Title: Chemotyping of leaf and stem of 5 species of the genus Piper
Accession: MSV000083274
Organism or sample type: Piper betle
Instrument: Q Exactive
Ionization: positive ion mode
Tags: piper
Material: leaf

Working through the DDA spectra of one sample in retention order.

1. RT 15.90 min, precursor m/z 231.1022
115.055 100 C9H7+
185.096 62 C13H13O+ loss of CH2O2
153.070 32 C12H9+ loss of C2H6O3
181.065 30 C13H9O+ loss of CH6O2
155.086 28 C12H11+ loss of C2H4O3
231.102 20 C14H15O3+ (precursor)
213.091 20 C14H13O2+ loss of H2O
129.070 17 C10H9+
199.076 15 C13H11O2+ loss of CH4O
171.081 11 C12H11O+ loss of C2H4O2
91.055 8 C7H7+ benzyl/tropylium
157.065 7 C11H9O+ loss of C3H6O2
170.073 7
143.086 5 C11H11+ loss of C3H4O3
187.112 4 C13H15O+ loss of CO2
55.019 4 C3H3O+
99.045 3 C5H7O2+
105.071 3
Call: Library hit: Kawain; C14H14O3; [M+H]+; COC1=CC(=O)OC(C=Cc2ccccc2)C1. Class: Phenylpropanoids and polyketides / Kavalactones.

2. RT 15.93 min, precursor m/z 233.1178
187.112 100 C13H15O+ loss of CH2O2
117.070 83 C9H9+
233.118 42 C14H17O3+ (precursor)
100.076 41
91.055 27 C7H7+ benzyl/tropylium
155.086 25 C12H11+ loss of C2H6O3
215.107 19 C14H15O2+ loss of H2O
183.081 11 C13H11O+ loss of CH6O2
129.070 10 C10H9+
159.081 8 C11H11O+ loss of C3H6O2
72.045 5
115.055 4 C9H7+
201.092 4 C13H13O2+ loss of CH4O
105.071 4 C8H9+ (piece *CCc1ccccc1)
173.097 4 C12H13O+ loss of C2H4O2
157.101 3 C12H13+ loss of C2H4O3
109.065 3 C7H9O+
141.070 3 C11H9+ loss of C3H8O3
Call: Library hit: Dihydrokavain; C14H16O3; [M+H]+; COC1=CC(=O)OC(CCc2ccccc2)C1. A positional isomer or stereoisomer could give the same spectrum. Compound class: Kavalactones.

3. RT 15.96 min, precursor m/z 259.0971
259.097 100 C15H15O4+ (precursor)
231.102 27 C14H15O3+ loss of CO
161.060 17 C10H9O2+ loss of C5H6O2
199.076 7 C13H11O2+ loss of C2H4O2
216.079 5 C13H12O3+•
171.081 3 C12H11O+ loss of C3H4O3
203.107 3 C13H15O2+ loss of C2O2
209.060 3 C14H9O2+ loss of CH6O2
227.070 2 C14H11O3+ loss of CH4O
198.068 1
123.044 1 C7H7O2+
135.044 1 C8H7O2+
213.092 1 C14H13O2+ loss of CH2O2
60.057 1
184.052 1
183.082 1
185.060 1 C12H9O2+ loss of C3H6O2
Call: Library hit: Yangonin; C15H14O4; [M+H]+; COc1ccc(C=Cc2cc(OC)cc(=O)o2)cc1. (Kavalactones)

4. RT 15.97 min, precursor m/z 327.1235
175.076 100 C11H11O2+
147.081 73 C10H11O+
123.045 52 C7H7O2+
327.123 36 C19H19O5+ (precursor)
145.065 16 C10H9O+
147.044 15 C9H7O2+
119.086 10 C9H11+
149.060 9 C9H9O2+
185.060 8 C12H9O2+
98.985 8
163.039 8 C9H7O3+
131.050 7 C9H7O+
177.091 6 C11H13O2+
249.092 6 C17H13O2+ loss of C2H6O3
277.086 6 C18H13O3+ loss of CH6O2
295.096 6 C18H15O4+ loss of CH4O
149.096 3
165.056 3
Call: Ion formula C19H19O5+; adduct and structure open. (p = 0.96)

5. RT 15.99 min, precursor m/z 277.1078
161.060 100 C10H9O2+
135.044 99 C8H7O2+ methylenedioxybenzyl or methoxybenzoyl
157.050 28
277.107 27 C15H17O5+ (precursor)
131.049 23 C9H7O+
227.071 11 C14H11O3+ loss of CH6O2
245.081 8 C14H13O4+ loss of CH4O
259.097 6 C15H15O4+ loss of H2O
199.075 5 C13H11O2+ loss of C2H6O3
231.102 5 C14H15O3+ loss of CH2O2
109.065 4 C7H9O+
203.090 3
212.947 2
203.071 2 C12H11O3+ loss of C3H6O2
137.060 2 C8H9O2+ (piece *Cc1ccc2c(c1)OCO2)
230.958 2
Call: C15H16O5, seen as [M+H]+. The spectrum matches 7,8-dihydromethysticin, C(Cc1ccc2c(c1)OCO2)C1CC(OC)=CC(=O)O1 (MSI level 2). Compound class: Kavalactones.

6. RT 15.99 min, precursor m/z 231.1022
115.055 100 C9H7+
185.097 58 C13H13O+ loss of CH2O2
153.070 33 C12H9+ loss of C2H6O3
181.065 30 C13H9O+ loss of CH6O2
155.086 28 C12H11+ loss of C2H4O3
231.102 21 C14H15O3+ (precursor)
213.091 19 C14H13O2+ loss of H2O
199.076 16 C13H11O2+ loss of CH4O
129.070 16 C10H9+
171.081 14 C12H11O+ loss of C2H4O2
91.055 7 C7H7+ benzyl/tropylium
143.086 6 C11H11+ loss of C3H4O3
170.073 6
157.065 6 C11H9O+ loss of C3H6O2
187.112 5 C13H15O+ loss of CO2
55.019 4 C3H3O+
105.071 3
99.045 3 C5H7O2+
Call: [M+H]+ of Kawain (C14H14O3); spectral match. COC1=CC(=O)OC(C=Cc2ccccc2)C1. (Kavalactones) Possibly an in-source product of 3.

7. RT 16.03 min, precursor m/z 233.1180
187.112 100 C13H15O+ loss of CH2O2
117.070 81 C9H9+
233.118 41 C14H17O3+ (precursor)
91.055 25 C7H7+ benzyl/tropylium
155.086 24 C12H11+ loss of C2H6O3
215.107 18 C14H15O2+ loss of H2O
100.076 14
183.081 11 C13H11O+ loss of CH6O2
159.081 8 C11H11O+ loss of C3H6O2
129.070 8 C10H9+
201.092 4 C13H13O2+ loss of CH4O
173.097 4 C12H13O+ loss of C2H4O2
105.070 4 C8H9+ (piece *CCc1ccccc1)
141.070 4 C11H9+ loss of C3H8O3
115.055 3 C9H7+
157.101 3 C12H13+ loss of C2H4O3
109.065 3 C7H9O+
111.045 2 C6H7O2+
Call: Dihydrokavain, C14H16O3, [M+H]+, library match (level 2). SMILES COC1=CC(=O)OC(CCc2ccccc2)C1. (Phenylpropanoids and polyketides / Kavalactones)

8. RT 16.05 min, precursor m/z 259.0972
259.097 100 C15H15O4+ (precursor)
231.102 27 C14H15O3+ loss of CO
161.060 21 C10H9O2+ loss of C5H6O2
199.075 6 C13H11O2+ loss of C2H4O2
216.079 5 C13H12O3+•
209.060 3 C14H9O2+ loss of CH6O2
171.081 3 C12H11O+ loss of C3H4O3
203.106 3 C13H15O2+ loss of C2O2
227.070 2
241.086 1 C15H13O3+ loss of H2O
198.067 1
123.045 1 C7H7O2+
213.091 1 C14H13O2+ loss of CH2O2
185.059 1 C12H9O2+ loss of C3H6O2
135.044 1 C8H7O2+
200.082 1
68.998 1 C3HO2+
60.056 1
Call: Level 2: Yangonin | C15H14O4 | [M+H]+ | COc1ccc(C=Cc2cc(OC)cc(=O)o2)cc1. (Phenylpropanoids and polyketides / Kavalactones)

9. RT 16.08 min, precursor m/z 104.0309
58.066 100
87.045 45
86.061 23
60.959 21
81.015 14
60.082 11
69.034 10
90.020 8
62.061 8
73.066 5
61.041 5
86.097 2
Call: No confident match or formula.

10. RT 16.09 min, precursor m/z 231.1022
115.055 100 C9H7+
185.097 62 C13H13O+ loss of CH2O2
153.070 32 C12H9+ loss of C2H6O3
181.065 30 C13H9O+ loss of CH6O2
155.086 27 C12H11+ loss of C2H4O3
231.102 20 C14H15O3+ (precursor)
213.091 18 C14H13O2+ loss of H2O
129.070 17 C10H9+
199.076 16 C13H11O2+ loss of CH4O
171.081 13 C12H11O+ loss of C2H4O2
91.055 8 C7H7+ benzyl/tropylium
157.065 7 C11H9O+ loss of C3H6O2
170.073 6
143.086 5 C11H11+ loss of C3H4O3
55.019 4 C3H3O+
187.112 3 C13H15O+ loss of CO2
105.071 3
189.092 2 C12H13O2+ loss of C2H2O
Call: Level 2: Kawain | C14H14O3 | [M+H]+ | COC1=CC(=O)OC(C=Cc2ccccc2)C1. Class: Kavalactones. May be an in-source fragment of 8.

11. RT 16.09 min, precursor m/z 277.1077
161.060 100 C10H9O2+
135.044 97 C8H7O2+ methylenedioxybenzyl or methoxybenzoyl
157.050 31
277.107 27 C15H17O5+ (precursor)
131.050 24 C9H7O+
227.070 13
245.081 10 C14H13O4+ loss of CH4O
259.096 6 C15H15O4+ loss of H2O
231.102 6 C14H15O3+ loss of CH2O2
199.076 5 C13H11O2+ loss of C2H6O3
109.065 5 C7H9O+
217.050 5 C12H9O4+ loss of C3H8O
212.947 4
203.071 4 C12H11O3+ loss of C3H6O2
137.060 2 C8H9O2+ (piece *Cc1ccc2c(c1)OCO2)
230.957 2
155.071 2 C8H11O3+ (piece *CCC1CC(OC)=CC(=O)O1)
Call: 7,8-dihydromethysticin, C15H16O5, [M+H]+, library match (level 2). SMILES COC1=CC(=O)OC(CCc2ccc3c(c2)OCO3)C1 No standard was run, so an isomer is possible. Class: Phenylpropanoids and polyketides > Kavalactones.

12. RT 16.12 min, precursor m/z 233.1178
187.112 100 C13H15O+ loss of CH2O2
117.070 83 C9H9+
233.118 41 C14H17O3+ (precursor)
91.055 28 C7H7+ benzyl/tropylium
155.086 24 C12H11+ loss of C2H6O3
215.107 19 C14H15O2+ loss of H2O
183.081 12 C13H11O+ loss of CH6O2
159.081 9 C11H11O+ loss of C3H6O2
129.070 8 C10H9+
100.076 7
173.096 4 C12H13O+ loss of C2H4O2
115.055 4 C9H7+
141.070 4 C11H9+ loss of C3H8O3
201.091 4 C13H13O2+ loss of CH4O
157.102 4 C12H13+ loss of C2H4O3
105.070 4 C8H9+ (piece *CCc1ccccc1)
109.065 2 C7H9O+
111.044 2 C6H7O2+
Call: [M+H]+ of Dihydrokavain (C14H16O3); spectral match. O=C1C=C(OC)CC(CCc2ccccc2)O1. (Phenylpropanoids and polyketides > Kavalactones)

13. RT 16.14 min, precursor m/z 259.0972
259.097 100 C15H15O4+ (precursor)
231.102 32 C14H15O3+ loss of CO
161.060 18 C10H9O2+ loss of C5H6O2
199.076 7 C13H11O2+ loss of C2H4O2
216.078 5 C13H12O3+•
203.107 4 C13H15O2+ loss of C2O2
209.060 3 C14H9O2+ loss of CH6O2
171.081 3 C12H11O+ loss of C3H4O3
185.060 2 C12H9O2+ loss of C3H6O2
227.071 2 C14H11O3+ loss of CH4O
241.086 1 C15H13O3+ loss of H2O
123.044 1 C7H7O2+
198.068 1
135.045 1 C8H7O2+
159.081 1 C11H11O+
213.092 1 C14H13O2+ loss of CH2O2
183.082 1 C13H11O+ loss of C2H4O3
184.052 1
Call: Level 2: Yangonin | C15H14O4 | [M+H]+ | COc1ccc(C=Cc2cc(OC)cc(=O)o2)cc1. (Phenylpropanoids and polyketides / Kavalactones)

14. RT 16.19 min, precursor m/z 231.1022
115.055 100 C9H7+
185.097 58 C13H13O+ loss of CH2O2
153.070 31 C12H9+ loss of C2H6O3
181.065 29 C13H9O+ loss of CH6O2
155.086 27 C12H11+ loss of C2H4O3
231.102 21 C14H15O3+ (precursor)
213.091 20 C14H13O2+ loss of H2O
129.070 17 C10H9+
199.076 15 C13H11O2+ loss of CH4O
171.081 13 C12H11O+ loss of C2H4O2
91.055 8 C7H7+ benzyl/tropylium
157.065 7 C11H9O+ loss of C3H6O2
170.073 6
143.086 5 C11H11+ loss of C3H4O3
55.019 5 C3H3O+
187.112 4 C13H15O+ loss of CO2
99.045 3 C5H7O2+
105.071 3
Call: [M+H]+ of Kawain (C14H14O3); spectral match. COC1=CC(=O)OC(C=Cc2ccccc2)C1. Compound class: Phenylpropanoids and polyketides / Kavalactones. Possibly an in-source product of 13.

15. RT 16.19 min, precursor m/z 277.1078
135.044 100 C8H7O2+ methylenedioxybenzyl or methoxybenzoyl
161.060 98 C10H9O2+
277.107 23 C15H17O5+ (precursor)
157.050 23
131.049 21 C9H7O+
227.071 12 C14H11O3+ loss of CH6O2
199.076 7 C13H11O2+ loss of C2H6O3
231.102 6 C14H15O3+ loss of CH2O2
230.958 5
245.081 5 C14H13O4+ loss of CH4O
203.072 4
217.050 4 C12H9O4+ loss of C3H8O
137.060 2 C8H9O2+ (piece *Cc1ccc2c(c1)OCO2)
259.095 2
203.091 2
Call: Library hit: 7,8-dihydromethysticin; C15H16O5; [M+H]+; COC1=CC(=O)OC(CCc2ccc3c(c2)OCO3)C1. Compound class: Kavalactones.

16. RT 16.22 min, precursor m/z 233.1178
187.112 100 C13H15O+ loss of CH2O2
117.070 79 C9H9+
233.118 41 C14H17O3+ (precursor)
91.055 26 C7H7+ benzyl/tropylium
155.086 24 C12H11+ loss of C2H6O3
215.107 17 C14H15O2+ loss of H2O
183.081 11 C13H11O+ loss of CH6O2
159.081 8 C11H11O+ loss of C3H6O2
129.070 8 C10H9+
100.076 4
201.091 4 C13H13O2+ loss of CH4O
173.096 4 C12H13O+ loss of C2H4O2
105.070 4 C8H9+ (piece *CCc1ccccc1)
115.055 3 C9H7+
141.070 3 C11H9+ loss of C3H8O3
157.102 3 C12H13+ loss of C2H4O3
109.065 2 C7H9O+
111.045 2 C6H7O2+
Call: Putatively Dihydrokavain (C14H16O3, [M+H]+): COC1=CC(=O)OC(CCc2ccccc2)C1. (Phenylpropanoids and polyketides / Kavalactones)

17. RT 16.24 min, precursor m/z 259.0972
259.097 100 C15H15O4+ (precursor)
231.102 28 C14H15O3+ loss of CO
161.060 17 C10H9O2+ loss of C5H6O2
216.079 6 C13H12O3+•
199.077 5 C13H11O2+ loss of C2H4O2
209.061 3 C14H9O2+ loss of CH6O2
203.107 3 C13H15O2+ loss of C2O2
171.080 3 C12H11O+ loss of C3H4O3
213.092 2 C14H13O2+ loss of CH2O2
227.071 2 C14H11O3+ loss of CH4O
135.044 1 C8H7O2+
198.068 1
123.044 1 C7H7O2+
159.081 1 C11H11O+
200.083 1
194.944 1
133.065 1 C9H9O+ (piece *C=Cc1ccc(OC)cc1)
60.056 1
Call: C15H14O4, seen as [M+H]+. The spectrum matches Yangonin, COc1ccc(C=Cc2cc(OC)cc(=O)o2)cc1 (MSI level 2). Belongs to Phenylpropanoids and polyketides / Kavalactones.

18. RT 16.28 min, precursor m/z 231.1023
115.055 100 C9H7+
185.097 60 C13H13O+ loss of CH2O2
153.070 33 C12H9+ loss of C2H6O3
181.065 31 C13H9O+ loss of CH6O2
155.086 28 C12H11+ loss of C2H4O3
231.102 21 C14H15O3+ (precursor)
213.091 20 C14H13O2+ loss of H2O
129.070 17 C10H9+
199.076 17 C13H11O2+ loss of CH4O
171.081 13 C12H11O+ loss of C2H4O2
91.055 8 C7H7+ benzyl/tropylium
157.065 6 C11H9O+ loss of C3H6O2
170.073 6
143.086 5 C11H11+ loss of C3H4O3
55.019 4 C3H3O+
187.112 4 C13H15O+ loss of CO2
105.071 3
99.045 2 C5H7O2+
Call: C14H14O3, seen as [M+H]+. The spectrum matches Kawain, COC1=CC(=O)OC(C=Cc2ccccc2)C1 (MSI level 2). Stereochemistry is not determined. (Phenylpropanoids and polyketides / Kavalactones) May be an in-source fragment of 17.

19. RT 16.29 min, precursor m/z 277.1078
161.060 100 C10H9O2+
135.044 98 C8H7O2+ methylenedioxybenzyl or methoxybenzoyl
277.107 29 C15H17O5+ (precursor)
131.049 25 C9H7O+
157.050 22
101.060 17
227.071 14 C14H11O3+ loss of CH6O2
245.082 10 C14H13O4+ loss of CH4O
217.050 5 C12H9O4+ loss of C3H8O
231.102 5 C14H15O3+ loss of CH2O2
230.958 5
109.065 4 C7H9O+
212.947 4
259.096 4 C15H15O4+ loss of H2O
155.070 4 C8H11O3+ (piece *CCC1CC(OC)=CC(=O)O1)
199.076 4 C13H11O2+ loss of C2H6O3
137.060 2 C8H9O2+ (piece *Cc1ccc2c(c1)OCO2)
185.060 2 C12H9O2+ loss of C3H8O3
Call: [M+H]+ of 7,8-dihydromethysticin (C15H16O5); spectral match. COC1=CC(=O)OC(CCc2ccc3c(c2)OCO3)C1. Belongs to Kavalactones.

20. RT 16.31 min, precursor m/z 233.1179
187.112 100 C13H15O+ loss of CH2O2
117.070 80 C9H9+
233.118 43 C14H17O3+ (precursor)
91.055 27 C7H7+ benzyl/tropylium
155.086 24 C12H11+ loss of C2H6O3
215.107 19 C14H15O2+ loss of H2O
183.081 10 C13H11O+ loss of CH6O2
159.081 9 C11H11O+ loss of C3H6O2
129.070 9 C10H9+
201.092 4 C13H13O2+ loss of CH4O
100.076 4
173.097 4 C12H13O+ loss of C2H4O2
105.070 4 C8H9+ (piece *CCc1ccccc1)
115.055 4 C9H7+
157.102 3 C12H13+ loss of C2H4O3
141.070 3 C11H9+ loss of C3H8O3
109.065 2 C7H9O+
111.045 2 C6H7O2+
Call: Dihydrokavain, C14H16O3, [M+H]+, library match (level 2). SMILES COC1=CC(=O)OC(CCc2ccccc2)C1. Belongs to Phenylpropanoids and polyketides / Kavalactones.

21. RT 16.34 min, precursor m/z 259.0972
259.097 100 C15H15O4+ (precursor)
231.102 32 C14H15O3+ loss of CO
161.060 21 C10H9O2+ loss of C5H6O2
199.076 7 C13H11O2+ loss of C2H4O2
216.079 6 C13H12O3+•
203.107 4 C13H15O2+ loss of C2O2
171.081 4 C12H11O+ loss of C3H4O3
209.060 3 C14H9O2+ loss of CH6O2
227.070 3 C14H11O3+ loss of CH4O
185.060 2 C12H9O2+ loss of C3H6O2
213.091 1 C14H13O2+ loss of CH2O2
123.044 1 C7H7O2+
198.069 1
60.056 1
135.044 1 C8H7O2+
241.087 1 C15H13O3+ loss of H2O
184.051 1
200.083 1
Call: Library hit: Yangonin; C15H14O4; [M+H]+; COc1ccc(C=Cc2cc(OC)cc(=O)o2)cc1. A positional isomer or stereoisomer could give the same spectrum. Belongs to Kavalactones.

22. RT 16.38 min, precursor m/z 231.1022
115.055 100 C9H7+
185.097 59 C13H13O+ loss of CH2O2
153.070 32 C12H9+ loss of C2H6O3
181.065 31 C13H9O+ loss of CH6O2
155.086 30 C12H11+ loss of C2H4O3
231.102 22 C14H15O3+ (precursor)
213.091 19 C14H13O2+ loss of H2O
129.070 16 C10H9+
199.076 16 C13H11O2+ loss of CH4O
171.081 14 C12H11O+ loss of C2H4O2
91.055 7 C7H7+ benzyl/tropylium
157.065 7 C11H9O+ loss of C3H6O2
170.073 6
143.086 5 C11H11+ loss of C3H4O3
55.019 5 C3H3O+
187.112 4 C13H15O+ loss of CO2
105.071 3
99.045 3 C5H7O2+
Call: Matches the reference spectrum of Kawain. Formula C14H14O3, ion [M+H]+, structure COC1=CC(=O)OC(C=Cc2ccccc2)C1. (Phenylpropanoids and polyketides > Kavalactones) Co-elutes with 21, which gives this ion as a fragment: possibly formed in the source.

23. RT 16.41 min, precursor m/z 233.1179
187.112 100 C13H15O+ loss of CH2O2
117.070 84 C9H9+
233.118 43 C14H17O3+ (precursor)
91.055 28 C7H7+ benzyl/tropylium
155.086 23 C12H11+ loss of C2H6O3
215.107 18 C14H15O2+ loss of H2O
183.081 10 C13H11O+ loss of CH6O2
159.081 9 C11H11O+ loss of C3H6O2
129.070 9 C10H9+
173.097 4 C12H13O+ loss of C2H4O2
105.070 4 C8H9+ (piece *CCc1ccccc1)
115.055 4 C9H7+
141.070 4 C11H9+ loss of C3H8O3
201.092 3 C13H13O2+ loss of CH4O
157.102 3 C12H13+ loss of C2H4O3
100.076 3
109.065 3 C7H9O+
111.045 2 C6H7O2+
Call: C14H16O3, seen as [M+H]+. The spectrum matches Dihydrokavain, COC1=CC(=O)OC(CCc2ccccc2)C1 (MSI level 2). Belongs to Kavalactones.

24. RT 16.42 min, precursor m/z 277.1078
161.060 100 C10H9O2+
135.044 91 C8H7O2+ methylenedioxybenzyl or methoxybenzoyl
277.107 26 C15H17O5+ (precursor)
157.050 25
131.049 20 C9H7O+
227.070 12 C14H11O3+ loss of CH6O2
245.082 10 C14H13O4+ loss of CH4O
101.060 8
259.097 6 C15H15O4+ loss of H2O
109.065 6 C7H9O+
212.946 5
217.049 4
230.956 2
199.075 2 C13H11O2+ loss of C2H6O3
203.090 2
155.070 2 C8H11O3+ (piece *CCC1CC(OC)=CC(=O)O1)
203.070 2 C12H11O3+ loss of C3H6O2
Call: [M+H]+ of 7,8-dihydromethysticin (C15H16O5); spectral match. COC1=CC(=O)OC(CCc2ccc3c(c2)OCO3)C1 Regioisomers cannot be ruled out by MS2. (Kavalactones)

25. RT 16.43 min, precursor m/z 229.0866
229.086 100 C14H13O3+ (precursor)
201.091 17 C13H13O2+ loss of CO
131.050 10 C9H7O+ loss of C5H6O2
186.068 3 C12H10O2+•
141.070 2 C11H9+ loss of C3H4O3
169.065 2 C12H9O+ loss of C2H4O2
183.081 2 C13H11O+ loss of CH2O2
211.160 2
197.060 1 C13H9O2+ loss of CH4O
179.049 1 C13H7O+ loss of CH6O2
211.075 1 C14H11O2+ loss of H2O
168.057 1
173.096 1 C12H13O+ loss of C2O2
Call: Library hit: Desmethoxyyangonin; C14H12O3; [M+H]+; COc1cc(C=Cc2ccccc2)oc(=O)c1. No standard was run, so an isomer is possible. (Kavalactones)

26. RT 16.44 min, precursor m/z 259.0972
259.097 100 C15H15O4+ (precursor)
231.102 28 C14H15O3+ loss of CO
161.060 21 C10H9O2+ loss of C5H6O2
199.076 8 C13H11O2+ loss of C2H4O2
216.078 5 C13H12O3+•
209.061 4 C14H9O2+ loss of CH6O2
203.107 4 C13H15O2+ loss of C2O2
171.080 3 C12H11O+ loss of C3H4O3
123.045 1 C7H7O2+
213.091 1 C14H13O2+ loss of CH2O2
135.045 1 C8H7O2+
184.052 1
185.061 1 C12H9O2+ loss of C3H6O2
198.068 1
227.071 1 C14H11O3+ loss of CH4O
60.056 1
200.083 1
239.936 1
Call: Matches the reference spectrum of Yangonin. Formula C15H14O4, ion [M+H]+, structure c1cc(C=Cc2cc(OC)cc(=O)o2)ccc1OC. Regioisomers cannot be ruled out by MS2. Class: Phenylpropanoids and polyketides / Kavalactones.

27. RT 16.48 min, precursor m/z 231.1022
115.055 100 C9H7+
185.097 62 C13H13O+ loss of CH2O2
153.070 34 C12H9+ loss of C2H6O3
181.065 30 C13H9O+ loss of CH6O2
155.086 29 C12H11+ loss of C2H4O3
231.102 21 C14H15O3+ (precursor)
213.091 20 C14H13O2+ loss of H2O
129.070 18 C10H9+
199.076 17 C13H11O2+ loss of CH4O
171.081 13 C12H11O+ loss of C2H4O2
157.065 8 C11H9O+ loss of C3H6O2
91.055 7 C7H7+ benzyl/tropylium
170.073 6
143.086 5 C11H11+ loss of C3H4O3
187.112 4 C13H15O+ loss of CO2
55.019 4 C3H3O+
99.045 3 C5H7O2+
105.070 3
Call: Neutral formula C14H14O3 ([M+H]+); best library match Kawain, SMILES COC1=CC(=O)OC(C=Cc2ccccc2)C1. No standard was run, so an isomer is possible. Belongs to Phenylpropanoids and polyketides / Kavalactones. Co-elutes with 26, which gives this ion as a fragment: possibly formed in the source.

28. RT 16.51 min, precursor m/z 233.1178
187.112 100 C13H15O+ loss of CH2O2
117.070 81 C9H9+
233.118 44 C14H17O3+ (precursor)
91.055 27 C7H7+ benzyl/tropylium
155.086 23 C12H11+ loss of C2H6O3
215.107 19 C14H15O2+ loss of H2O
183.081 10 C13H11O+ loss of CH6O2
129.070 8 C10H9+
159.081 8 C11H11O+ loss of C3H6O2
201.091 4 C13H13O2+ loss of CH4O
173.097 4 C12H13O+ loss of C2H4O2
141.070 4 C11H9+ loss of C3H8O3
105.071 4 C8H9+ (piece *CCc1ccccc1)
115.055 4 C9H7+
100.076 3
157.102 3 C12H13+ loss of C2H4O3
109.065 2 C7H9O+
191.107 2 C12H15O2+ loss of C2H2O
Call: Neutral formula C14H16O3 ([M+H]+); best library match Dihydrokavain, SMILES COC1=CC(=O)OC(CCc2ccccc2)C1. Isomers are not excluded. (Phenylpropanoids and polyketides / Kavalactones)

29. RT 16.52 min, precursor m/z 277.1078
161.060 100 C10H9O2+
135.044 89 C8H7O2+ methylenedioxybenzyl or methoxybenzoyl
131.049 24 C9H7O+
277.107 23 C15H17O5+ (precursor)
157.050 23
227.070 11 C14H11O3+ loss of CH6O2
245.082 6 C14H13O4+ loss of CH4O
259.096 6
231.101 5 C14H15O3+ loss of CH2O2
109.065 5 C7H9O+
199.075 4 C13H11O2+ loss of C2H6O3
155.071 4 C8H11O3+ (piece *CCC1CC(OC)=CC(=O)O1)
212.947 3
203.071 2 C12H11O3+ loss of C3H6O2
Call: Putatively 7,8-dihydromethysticin (C15H16O5, [M+H]+): c12ccc(CCC3CC(OC)=CC(=O)O3)cc1OCO2. (Phenylpropanoids and polyketides / Kavalactones)
